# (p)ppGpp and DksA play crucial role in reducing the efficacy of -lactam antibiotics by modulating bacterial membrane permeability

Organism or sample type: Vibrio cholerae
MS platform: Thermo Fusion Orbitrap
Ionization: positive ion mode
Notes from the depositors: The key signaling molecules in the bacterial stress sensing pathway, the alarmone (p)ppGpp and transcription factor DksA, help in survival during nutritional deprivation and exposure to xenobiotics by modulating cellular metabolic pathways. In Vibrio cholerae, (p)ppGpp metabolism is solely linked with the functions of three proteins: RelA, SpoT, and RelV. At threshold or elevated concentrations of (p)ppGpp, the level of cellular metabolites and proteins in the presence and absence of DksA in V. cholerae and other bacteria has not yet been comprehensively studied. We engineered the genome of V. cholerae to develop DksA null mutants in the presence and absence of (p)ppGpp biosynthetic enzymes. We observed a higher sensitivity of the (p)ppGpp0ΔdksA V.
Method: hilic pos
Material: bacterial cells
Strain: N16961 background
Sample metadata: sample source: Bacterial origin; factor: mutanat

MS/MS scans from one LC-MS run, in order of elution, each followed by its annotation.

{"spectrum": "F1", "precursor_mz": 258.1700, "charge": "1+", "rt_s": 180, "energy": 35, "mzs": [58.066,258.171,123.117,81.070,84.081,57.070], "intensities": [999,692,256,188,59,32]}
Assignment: Ion formula C13H24NO4+; adduct and structure open.
Peak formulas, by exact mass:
- m/z 58.066 C3H8N+
- m/z 81.070 C6H9+
- m/z 84.081 C5H10N+
- m/z 123.117 C9H15+
- m/z 258.171 precursor

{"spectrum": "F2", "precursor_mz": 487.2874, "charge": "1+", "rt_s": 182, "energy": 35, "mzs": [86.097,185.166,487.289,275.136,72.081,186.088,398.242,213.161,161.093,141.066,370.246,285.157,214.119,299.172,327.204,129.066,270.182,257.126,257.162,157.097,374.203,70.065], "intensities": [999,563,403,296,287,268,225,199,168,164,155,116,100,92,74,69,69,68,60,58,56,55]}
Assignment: Likely formula C21H38N6O7 ([M+H]+, ion C21H39N6O7+).
Peak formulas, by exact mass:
- m/z 70.065 C4H8N+
- m/z 72.081 C4H10N+
- m/z 86.097 C5H12N+
- m/z 129.066 C5H9N2O2+
- m/z 141.066 C6H9N2O2+
- m/z 157.097 C7H13N2O2+
- m/z 161.093 C6H13N2O3+
- m/z 185.166 C10H21N2O+
- m/z 186.088 C7H12N3O3+
- m/z 213.161 C11H21N2O2+
- m/z 214.119 C9H16N3O3+
- m/z 257.126 C10H17N4O4+
- m/z 257.162 C11H21N4O3+
- m/z 270.182 C13H24N3O3+
- m/z 275.136 C10H19N4O5+
- m/z 285.157 C12H21N4O4+
- m/z 299.172 C13H23N4O4+
- m/z 327.204 C15H27N4O4+
- m/z 370.246 C17H32N5O4+
- m/z 398.242 C18H32N5O5+
- m/z 487.289 precursor

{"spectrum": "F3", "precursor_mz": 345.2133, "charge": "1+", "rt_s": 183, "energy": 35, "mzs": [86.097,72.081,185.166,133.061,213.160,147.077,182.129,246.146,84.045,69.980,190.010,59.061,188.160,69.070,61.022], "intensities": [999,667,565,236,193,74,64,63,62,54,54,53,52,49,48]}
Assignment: Likely formula C15H28N4O5 ([M+H]+, ion C15H29N4O5+). Class: Polypeptides.
Chance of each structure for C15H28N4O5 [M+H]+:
- 0.21 Val-Leu-Asn, CC(C)CC(NC(=O)C(N)C(C)C)C(=O)NC(CC(N)=O)C(=O)O
- 0.08 Val-Ile-Asn, CCC(C)C(NC(=O)C(N)C(C)C)C(=O)NC(CC(N)=O)C(=O)O
- 0.71 something else
Peak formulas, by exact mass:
- m/z 59.061 C2H7N2+
- m/z 69.070 C5H9+
- m/z 72.081 C4H10N+
- m/z 84.045 C4H6NO+
- m/z 86.097 C5H12N+
- m/z 133.061 C4H9N2O3+
- m/z 147.077 C5H11N2O3+
- m/z 182.129 C9H16N3O+
- m/z 185.166 C10H21N2O+
- m/z 213.160 C11H21N2O2+
- m/z 246.146 C10H20N3O4+

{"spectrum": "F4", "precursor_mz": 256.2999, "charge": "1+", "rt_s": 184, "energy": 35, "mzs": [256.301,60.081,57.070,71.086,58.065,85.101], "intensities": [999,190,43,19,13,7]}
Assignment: Level 3: C17H38N | [M]+ | Trimethyltetradecylammonium or isomer | CCCCCCCCCCCCCC[N+](C)(C)C Branching and double-bond position are not determined by this spectrum.
Peak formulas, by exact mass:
- m/z 57.070 C4H9+
- m/z 58.065 C3H8N+
- m/z 60.081 C3H10N+
- m/z 71.086 C5H11+
- m/z 85.101 C6H13+
- m/z 256.301 precursor

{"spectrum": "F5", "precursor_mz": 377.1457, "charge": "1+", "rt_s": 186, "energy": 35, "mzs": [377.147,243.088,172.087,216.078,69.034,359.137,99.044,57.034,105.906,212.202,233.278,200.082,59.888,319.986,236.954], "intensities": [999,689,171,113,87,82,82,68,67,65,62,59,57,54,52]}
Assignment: Formula C17H20N4O6, ion [M+H]+. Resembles Riboflavin (Cc1cc2nc3c(=O)[nH]c(=O)nc-3n(CC(O)C(O)C(O)CO)c2cc1C) but not peak for peak; possibly an isomer.
Peak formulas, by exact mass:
- m/z 57.034 C3H5O+
- m/z 69.034 C4H5O+
- m/z 99.044 C5H7O2+
- m/z 172.087 C10H10N3+
- m/z 200.082 C11H10N3O+
- m/z 216.078 C11H10N3O2+
- m/z 243.088 C12H11N4O2+
- m/z 359.137 C17H19N4O5+
- m/z 377.147 precursor

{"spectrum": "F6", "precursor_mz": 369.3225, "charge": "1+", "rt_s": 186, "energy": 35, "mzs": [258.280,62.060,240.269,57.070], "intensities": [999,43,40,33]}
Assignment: Level 4: C20H40N4O2 | [M+H]+.
Peak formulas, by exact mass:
- m/z 62.060 C2H8NO+
- m/z 258.280 C16H36NO+

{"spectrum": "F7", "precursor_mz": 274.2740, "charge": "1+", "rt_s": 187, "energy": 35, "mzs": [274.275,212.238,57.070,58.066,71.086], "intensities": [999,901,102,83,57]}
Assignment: Ion formula C16H36NO2+; adduct and structure open.
Peak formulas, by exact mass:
- m/z 57.070 C4H9+
- m/z 58.066 C3H8N+
- m/z 71.086 C5H11+
- m/z 212.238 C14H30N+
- m/z 274.275 precursor

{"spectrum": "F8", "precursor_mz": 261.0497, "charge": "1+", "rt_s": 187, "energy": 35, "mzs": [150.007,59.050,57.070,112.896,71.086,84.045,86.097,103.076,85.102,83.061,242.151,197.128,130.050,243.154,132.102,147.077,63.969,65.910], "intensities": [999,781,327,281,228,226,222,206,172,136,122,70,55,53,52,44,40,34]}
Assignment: Ion formula C8H10KN6O2+; adduct and structure open. This ion alone may not settle the call.
Peak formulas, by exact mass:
- m/z 57.070 C4H9+
- m/z 59.050 C3H7O+
- m/z 83.061 C4H7N2+
- m/z 84.045 C4H6NO+
- m/z 150.007 C4H5KN3O+

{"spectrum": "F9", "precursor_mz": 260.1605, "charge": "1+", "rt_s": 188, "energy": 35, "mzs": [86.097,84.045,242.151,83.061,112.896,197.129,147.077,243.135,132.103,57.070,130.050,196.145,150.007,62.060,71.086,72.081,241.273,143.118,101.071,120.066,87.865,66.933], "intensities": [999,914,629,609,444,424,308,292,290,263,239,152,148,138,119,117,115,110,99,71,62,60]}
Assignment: Likely formula C11H21N3O4 ([M+H]+, ion C11H22N3O4+).
Peak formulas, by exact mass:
- m/z 57.070 C4H9+
- m/z 62.060 C2H8NO+
- m/z 71.086 C5H11+
- m/z 72.081 C4H10N+
- m/z 83.061 C4H7N2+
- m/z 84.045 C4H6NO+
- m/z 86.097 C5H12N+
- m/z 101.071 C4H9N2O+
- m/z 120.066 C4H10NO3+
- m/z 130.050 C5H8NO3+
- m/z 132.103 C6H14NO2+
- m/z 143.118 C7H15N2O+
- m/z 147.077 C5H11N2O3+
- m/z 196.145 C10H18N3O+
- m/z 197.129 C10H17N2O2+
- m/z 242.151 C11H20N3O3+
- m/z 243.135 C11H19N2O4+

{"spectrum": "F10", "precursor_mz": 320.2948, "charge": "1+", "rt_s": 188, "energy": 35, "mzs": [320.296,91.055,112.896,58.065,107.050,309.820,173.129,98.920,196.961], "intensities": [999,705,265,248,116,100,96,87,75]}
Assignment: Ion formula C21H38NO+; adduct and structure open.
Chance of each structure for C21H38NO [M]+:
- 0.25 benzyl-(12-hydroxydodecyl)-dimethylazanium, C[N+](C)(CCCCCCCCCCCCO)Cc1ccccc1
- 0.07 benzyl-(2-hydroxydodecyl)-dimethylazanium, CCCCCCCCCCC(O)C[N+](C)(C)Cc1ccccc1
- 0.04 CCCCCCCCCCCC[N+](C)(C)C(O)c1ccccc1 (in silico)
- 0.64 something else
Peak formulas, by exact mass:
- m/z 58.065 C3H8N+
- m/z 91.055 C7H7+
- m/z 107.050 C7H7O+
- m/z 320.296 precursor

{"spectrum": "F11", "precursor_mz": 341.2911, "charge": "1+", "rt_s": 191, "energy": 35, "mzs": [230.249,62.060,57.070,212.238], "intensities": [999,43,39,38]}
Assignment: Formula C18H36N4O2 ([M+H]+), rings plus double bonds: 3. No structure assigned.
Peak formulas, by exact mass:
- m/z 62.060 C2H8NO+
- m/z 230.249 C14H32NO+

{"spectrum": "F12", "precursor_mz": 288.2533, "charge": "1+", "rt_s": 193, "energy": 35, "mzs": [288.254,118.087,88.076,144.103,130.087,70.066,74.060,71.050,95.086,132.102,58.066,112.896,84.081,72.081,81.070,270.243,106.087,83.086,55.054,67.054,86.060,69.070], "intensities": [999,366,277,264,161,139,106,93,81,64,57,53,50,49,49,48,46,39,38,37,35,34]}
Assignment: Likely formula C16H33NO3 ([M+H]+, ion C16H34NO3+).
Peak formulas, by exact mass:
- m/z 55.054 C4H7+
- m/z 58.066 C3H8N+
- m/z 67.054 C5H7+
- m/z 69.070 C5H9+
- m/z 70.066 C4H8N+
- m/z 71.050 C4H7O+
- m/z 72.081 C4H10N+
- m/z 74.060 C3H8NO+
- m/z 81.070 C6H9+
- m/z 83.086 C6H11+
- m/z 84.081 C5H10N+
- m/z 86.060 C4H8NO+
- m/z 88.076 C4H10NO+
- m/z 95.086 C7H11+
- m/z 106.087 C4H12NO2+
- m/z 118.087 C5H12NO2+
- m/z 130.087 C6H12NO2+
- m/z 132.102 C6H14NO2+
- m/z 144.103 C7H14NO2+
- m/z 270.243 C16H32NO2+
- m/z 288.254 precursor
